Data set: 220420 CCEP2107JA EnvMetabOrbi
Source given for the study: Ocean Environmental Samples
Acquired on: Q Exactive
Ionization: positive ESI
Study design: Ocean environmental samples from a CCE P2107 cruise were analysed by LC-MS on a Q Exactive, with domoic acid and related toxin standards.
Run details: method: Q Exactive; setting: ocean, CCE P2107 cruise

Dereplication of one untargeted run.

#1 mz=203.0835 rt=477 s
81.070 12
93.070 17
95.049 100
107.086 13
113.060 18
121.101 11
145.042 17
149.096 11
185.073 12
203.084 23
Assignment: Ion formula C10H16ClO2+; adduct and structure open.
Fragment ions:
- 81.070 C6H9+
- 93.070 C7H9+
- 95.049 C6H7O+
- 107.086 C8H11+
- 113.060 C6H9O2+
- 121.101 C9H13+
- 145.042 C7H10ClO+
- 149.096 C10H13O+
- 185.073 C10H14ClO+
- 203.084 C10H16ClO2+ (precursor)

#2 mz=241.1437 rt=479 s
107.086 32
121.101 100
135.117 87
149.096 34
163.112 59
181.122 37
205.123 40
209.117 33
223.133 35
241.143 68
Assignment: Ion C13H21O4+, likely [M+H]+ of C13H20O4; structure open.
Fragment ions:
- 107.086 C8H11+
- 121.101 C9H13+
- 135.117 C10H15+
- 149.096 C10H13O+
- 163.112 C11H15O+
- 181.122 C11H17O2+
- 205.123 C13H17O2+
- 209.117 C12H17O3+
- 223.133 C13H19O3+
- 241.143 C13H21O4+ (precursor)

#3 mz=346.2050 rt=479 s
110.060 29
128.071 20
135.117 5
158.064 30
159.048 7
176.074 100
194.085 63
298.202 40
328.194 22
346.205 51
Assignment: Tentative composition C17H32NO4S+.
Fragment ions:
- 110.060 C6H8NO+
- 128.071 C6H10NO2+
- 135.117 C10H15+
- 158.064 C7H12NOS+
- 159.048 C7H11O2S+
- 176.074 C7H14NO2S+
- 194.085 C7H16NO3S+
- 298.202 C16H28NO4+
- 328.194 C17H30NO3S+
- 346.205 C17H32NO4S+ (precursor)

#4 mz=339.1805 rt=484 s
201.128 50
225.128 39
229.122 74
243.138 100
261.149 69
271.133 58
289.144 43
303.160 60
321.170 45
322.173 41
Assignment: Ion formula C18H27O6+; adduct and structure open.
Fragment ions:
- 201.128 C14H17O+
- 225.128 C16H17O+
- 229.122 C15H17O2+
- 243.138 C16H19O2+
- 261.149 C16H21O3+
- 271.133 C17H19O3+
- 289.144 C17H21O4+
- 303.160 C18H23O4+
- 321.170 C18H25O5+

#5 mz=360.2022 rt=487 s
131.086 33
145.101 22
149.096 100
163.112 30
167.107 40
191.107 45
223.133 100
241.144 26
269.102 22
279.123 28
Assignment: Ion C17H30NO7+, likely [M+NH4]+ of C17H26O7; structure open.
Fragment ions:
- 131.086 C10H11+
- 145.101 C11H13+
- 149.096 C10H13O+
- 163.112 C11H15O+
- 167.107 C10H15O2+
- 191.107 C12H15O2+
- 223.133 C13H19O3+
- 241.144 C13H21O4+
- 279.123 C15H19O5+

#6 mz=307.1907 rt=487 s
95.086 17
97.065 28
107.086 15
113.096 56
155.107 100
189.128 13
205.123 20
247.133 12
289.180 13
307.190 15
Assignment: Ion formula C18H27O4+; adduct and structure open.
Fragment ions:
- 95.086 C7H11+
- 97.065 C6H9O+
- 107.086 C8H11+
- 113.096 C7H13O+
- 155.107 C9H15O2+
- 189.128 C13H17O+
- 205.123 C13H17O2+
- 247.133 C15H19O3+
- 289.180 C18H25O3+
- 307.190 C18H27O4+ (precursor)

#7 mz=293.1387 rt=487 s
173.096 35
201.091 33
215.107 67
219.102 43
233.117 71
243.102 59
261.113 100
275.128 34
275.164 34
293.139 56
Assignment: Ion formula C16H21O5+; adduct and structure open.
Fragment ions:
- 173.096 C12H13O+
- 201.091 C13H13O2+
- 215.107 C14H15O2+
- 219.102 C13H15O3+
- 233.117 C14H17O3+
- 243.102 C15H15O3+
- 261.113 C15H17O4+
- 275.128 C16H19O4+
- 293.139 C16H21O5+ (precursor)

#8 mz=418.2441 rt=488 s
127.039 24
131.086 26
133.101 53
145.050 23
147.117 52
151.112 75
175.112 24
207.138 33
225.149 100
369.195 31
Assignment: Ion C20H36NO8+, likely [M+NH4]+ of C20H32O8; structure open. Class: Fatty Acyls.
Fragment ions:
- 127.039 C6H7O3+
- 131.086 C10H11+
- 145.050 C6H9O4+
- 147.117 C11H15+
- 151.112 C10H15O+
- 175.112 C12H15O+
- 207.138 C13H19O2+
- 225.149 C13H21O3+

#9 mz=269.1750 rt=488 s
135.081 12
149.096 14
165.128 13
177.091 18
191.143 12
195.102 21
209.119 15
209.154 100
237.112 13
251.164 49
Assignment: Ion C15H25O4+, likely [M+H]+ of C15H24O4; structure open.
Fragment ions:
- 135.081 C9H11O+
- 149.096 C10H13O+
- 165.128 C11H17O+
- 191.143 C13H19O+
- 195.102 C11H15O3+
- 209.154 C13H21O2+
- 251.164 C15H23O3+

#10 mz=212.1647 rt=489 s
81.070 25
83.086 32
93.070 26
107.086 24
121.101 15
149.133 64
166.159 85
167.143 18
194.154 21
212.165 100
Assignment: Ion formula C12H22NO2+; adduct and structure open.
Fragment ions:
- 81.070 C6H9+
- 83.086 C6H11+
- 93.070 C7H9+
- 107.086 C8H11+
- 121.101 C9H13+
- 149.133 C11H17+
- 166.159 C11H20N+
- 167.143 C11H19O+
- 194.154 C12H20NO+
- 212.165 C12H22NO2+ (precursor)

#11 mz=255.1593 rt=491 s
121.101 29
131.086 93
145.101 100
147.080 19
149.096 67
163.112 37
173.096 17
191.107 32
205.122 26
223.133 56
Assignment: Ion C14H23O4+, likely [M+H]+ of C14H22O4; structure open. Class: Fatty Acyls.
Fragment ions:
- 121.101 C9H13+
- 131.086 C10H11+
- 145.101 C11H13+
- 149.096 C10H13O+
- 163.112 C11H15O+
- 173.096 C12H13O+
- 191.107 C12H15O2+
- 205.122 C13H17O2+
- 223.133 C13H19O3+

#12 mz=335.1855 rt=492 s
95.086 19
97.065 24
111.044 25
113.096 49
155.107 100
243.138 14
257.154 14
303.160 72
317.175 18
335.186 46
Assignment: Ion formula C19H27O5+; adduct and structure open.
Fragment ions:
- 95.086 C7H11+
- 97.065 C6H9O+
- 111.044 C6H7O2+
- 113.096 C7H13O+
- 155.107 C9H15O2+
- 243.138 C16H19O2+
- 257.154 C17H21O2+
- 303.160 C18H23O4+
- 317.175 C19H25O4+
- 335.186 C19H27O5+ (precursor)

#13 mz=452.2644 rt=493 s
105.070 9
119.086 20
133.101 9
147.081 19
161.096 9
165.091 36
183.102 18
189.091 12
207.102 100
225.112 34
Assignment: Ion formula C24H38NO7+; adduct and structure open.
Fragment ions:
- 105.070 C8H9+
- 119.086 C9H11+
- 147.081 C10H11O+
- 161.096 C11H13O+
- 165.091 C10H13O2+
- 183.102 C10H15O3+
- 189.091 C12H13O2+
- 207.102 C12H15O3+
- 225.112 C12H17O4+

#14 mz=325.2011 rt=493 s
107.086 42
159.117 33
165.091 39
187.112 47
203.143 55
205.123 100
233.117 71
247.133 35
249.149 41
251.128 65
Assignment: Ion formula C18H29O5+; adduct and structure open.
Fragment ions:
- 107.086 C8H11+
- 159.117 C12H15+
- 165.091 C10H13O2+
- 203.143 C14H19O+
- 205.123 C13H17O2+
- 247.133 C15H19O3+
- 249.149 C15H21O3+
- 251.128 C14H19O4+

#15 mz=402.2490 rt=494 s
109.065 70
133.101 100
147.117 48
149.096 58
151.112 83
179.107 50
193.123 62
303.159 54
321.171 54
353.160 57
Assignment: Ion C20H36NO7+, likely [M+NH4]+ of C20H32O7; structure open.
Fragment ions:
- 109.065 C7H9O+
- 147.117 C11H15+
- 149.096 C10H13O+
- 151.112 C10H15O+
- 179.107 C11H15O2+
- 193.123 C12H17O2+
- 303.159 C18H23O4+
- 321.171 C18H25O5+

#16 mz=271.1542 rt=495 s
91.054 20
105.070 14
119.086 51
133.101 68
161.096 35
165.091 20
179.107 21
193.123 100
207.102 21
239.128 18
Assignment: Ion formula C14H23O5+; adduct and structure open.
Fragment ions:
- 91.054 C7H7+
- 105.070 C8H9+
- 119.086 C9H11+
- 161.096 C11H13O+
- 165.091 C10H13O2+
- 179.107 C11H15O2+
- 193.123 C12H17O2+
- 207.102 C12H15O3+
- 239.128 C13H19O4+

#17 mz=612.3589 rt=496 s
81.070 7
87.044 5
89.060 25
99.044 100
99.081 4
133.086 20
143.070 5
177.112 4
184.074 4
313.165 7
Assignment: Ion C28H54NO13+, likely [M+NH4]+ of C28H50O13; structure open.
Fragment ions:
- 81.070 C6H9+
- 87.044 C4H7O2+
- 89.060 C4H9O2+
- 99.044 C5H7O2+
- 99.081 C6H11O+
- 143.070 C7H11O3+
- 313.165 C16H25O6+

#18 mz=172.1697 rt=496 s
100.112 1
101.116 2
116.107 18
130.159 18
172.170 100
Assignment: Ion C10H22NO+, likely [M+H]+ of C10H21NO; structure open. Class: Carboxylic acids and derivatives.
Fragment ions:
- 100.112 C6H14N+
- 116.107 C6H14NO+
- 130.159 C8H20N+
- 172.170 C10H22NO+ (precursor)
Possible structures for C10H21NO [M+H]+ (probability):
- N,N-Dibutylacetamide, CCCCN(CCCC)C(C)=O: 0.26
- not listed: 0.74

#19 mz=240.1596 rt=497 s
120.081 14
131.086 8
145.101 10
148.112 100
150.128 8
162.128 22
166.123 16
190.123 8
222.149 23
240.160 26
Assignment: Ion C13H22NO3+, likely [M+H]+ of C13H21NO3; structure open.
Fragment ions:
- 120.081 C8H10N+
- 131.086 C10H11+
- 145.101 C11H13+
- 148.112 C10H14N+
- 150.128 C10H16N+
- 162.128 C11H16N+
- 166.123 C10H16NO+
- 190.123 C12H16NO+
- 222.149 C13H20NO2+
- 240.160 C13H22NO3+ (precursor)
Possible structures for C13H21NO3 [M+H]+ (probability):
- CCC=CCC1C(=NO)CCC1CC(=O)OC: 0.21
- COC(=O)CCC1(C)C2CCC1(C)C(=NO)C2: 0.05
- not listed: 0.74

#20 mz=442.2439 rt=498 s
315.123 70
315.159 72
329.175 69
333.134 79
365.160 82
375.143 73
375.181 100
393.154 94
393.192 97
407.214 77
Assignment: Ion C22H36NO8+, likely [M+NH4]+ of C22H32O8; structure open.
Fragment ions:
- 315.159 C19H23O4+
- 329.175 C20H25O4+
- 365.160 C19H25O7+
- 375.181 C21H27O6+
- 393.192 C21H29O7+

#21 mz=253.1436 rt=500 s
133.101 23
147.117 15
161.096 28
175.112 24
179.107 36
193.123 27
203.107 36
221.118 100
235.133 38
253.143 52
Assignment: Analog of Methyl jasmonate (CCC=CCC1C(=O)CCC1CC(=O)OC); mass difference +27.9949, +CO. (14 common, 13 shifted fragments) Formula C14H20O4, [M+H]+. Treat the relationship as a lead only.
Fragment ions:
- 147.117 C11H15+
- 161.096 C11H13O+
- 175.112 C12H15O+
- 179.107 C11H15O2+
- 193.123 C12H17O2+
- 203.107 C13H15O2+
- 221.118 C13H17O3+
- 235.133 C14H19O3+
- 253.143 C14H21O4+ (precursor)

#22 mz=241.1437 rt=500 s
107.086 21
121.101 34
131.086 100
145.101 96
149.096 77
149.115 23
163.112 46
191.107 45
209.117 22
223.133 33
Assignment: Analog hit: 12-hydroxyjasmonic acid | O=C(O)CC1CCC(=O)C1CC=CCCO | [M+H]+ | delta +14.0157 | +CH2. 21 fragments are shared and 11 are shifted. So [M+H]+ of C13H20O4. Suggests one more CH2 (methylated form or homolog). Treat the relationship as a lead only.
Fragment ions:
- 107.086 C8H11+
- 121.101 C9H13+
- 131.086 C10H11+
- 145.101 C11H13+
- 149.096 C10H13O+
- 163.112 C11H15O+
- 191.107 C12H15O2+
- 209.117 C12H17O3+
- 223.133 C13H19O3+

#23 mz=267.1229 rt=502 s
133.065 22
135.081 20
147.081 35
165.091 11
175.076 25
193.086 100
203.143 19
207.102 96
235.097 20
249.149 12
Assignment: Ion formula C14H19O5+; adduct and structure open.
Fragment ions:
- 133.065 C9H9O+
- 135.081 C9H11O+
- 147.081 C10H11O+
- 165.091 C10H13O2+
- 175.076 C11H11O2+
- 193.086 C11H13O3+
- 207.102 C12H15O3+
- 235.097 C13H15O4+

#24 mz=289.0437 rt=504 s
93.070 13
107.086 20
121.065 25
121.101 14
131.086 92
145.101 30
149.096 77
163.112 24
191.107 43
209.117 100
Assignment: Ion C12H18BrO3+, likely [M+H]+ of C12H17BrO3; structure open.
Fragment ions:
- 93.070 C7H9+
- 107.086 C8H11+
- 121.065 C8H9O+
- 121.101 C9H13+
- 131.086 C10H11+
- 145.101 C11H13+
- 149.096 C10H13O+
- 163.112 C11H15O+
- 191.107 C12H15O2+
- 209.117 C12H17O3+

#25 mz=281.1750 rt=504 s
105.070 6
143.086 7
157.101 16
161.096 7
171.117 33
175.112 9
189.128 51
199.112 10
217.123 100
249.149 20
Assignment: Ion formula C16H25O4+; adduct and structure open.
Fragment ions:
- 105.070 C8H9+
- 143.086 C11H11+
- 161.096 C11H13O+
- 171.117 C13H15+
- 175.112 C12H15O+
- 189.128 C13H17O+
- 199.112 C14H15O+
- 217.123 C14H17O2+
- 249.149 C15H21O3+

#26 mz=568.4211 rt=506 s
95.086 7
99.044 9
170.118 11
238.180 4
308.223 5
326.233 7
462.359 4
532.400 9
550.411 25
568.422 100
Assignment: Ion formula C32H58NO7+; adduct and structure open.
Fragment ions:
- 95.086 C7H11+
- 99.044 C5H7O2+
- 170.118 C9H16NO2+
- 238.180 C14H24NO2+
- 308.223 C18H30NO3+
- 326.233 C18H32NO4+
- 462.359 C28H48NO4+
- 532.400 C32H54NO5+
- 550.411 C32H56NO6+
- 568.422 C32H58NO7+ (precursor)

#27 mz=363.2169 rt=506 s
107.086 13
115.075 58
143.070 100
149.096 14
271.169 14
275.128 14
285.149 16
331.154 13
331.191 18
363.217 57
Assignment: Ion formula C21H31O5+; adduct and structure open.
Fragment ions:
- 107.086 C8H11+
- 115.075 C6H11O2+
- 143.070 C7H11O3+
- 149.096 C10H13O+
- 271.169 C18H23O2+
- 275.128 C16H19O4+
- 285.149 C18H21O3+
- 331.191 C20H27O4+
- 363.217 C21H31O5+ (precursor)

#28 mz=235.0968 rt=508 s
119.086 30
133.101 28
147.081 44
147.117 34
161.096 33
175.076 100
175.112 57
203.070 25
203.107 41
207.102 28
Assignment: Ion formula C13H15O4+; adduct and structure open.
Fragment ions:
- 119.086 C9H11+
- 147.081 C10H11O+
- 147.117 C11H15+
- 161.096 C11H13O+
- 175.076 C11H11O2+
- 203.070 C12H11O3+
- 207.102 C12H15O3+

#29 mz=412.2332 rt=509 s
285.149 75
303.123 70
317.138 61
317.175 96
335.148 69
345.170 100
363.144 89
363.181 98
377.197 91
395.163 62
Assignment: Ion C21H34NO7+, likely [M+NH4]+ of C21H30O7; structure open.
Fragment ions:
- 285.149 C18H21O3+
- 317.138 C18H21O5+
- 317.175 C19H25O4+
- 335.148 C18H23O6+
- 345.170 C20H25O5+
- 363.181 C20H27O6+
- 377.197 C21H29O6+

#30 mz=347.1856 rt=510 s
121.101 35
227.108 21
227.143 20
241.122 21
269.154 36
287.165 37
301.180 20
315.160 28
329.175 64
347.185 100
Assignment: Ion formula C20H27O5+; adduct and structure open.
Fragment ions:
- 121.101 C9H13+
- 227.108 C15H15O2+
- 227.143 C16H19O+
- 241.122 C16H17O2+
- 269.154 C18H21O2+
- 287.165 C18H23O3+
- 301.180 C19H25O3+
- 315.160 C19H23O4+
- 329.175 C20H25O4+
- 347.185 C20H27O5+ (precursor)
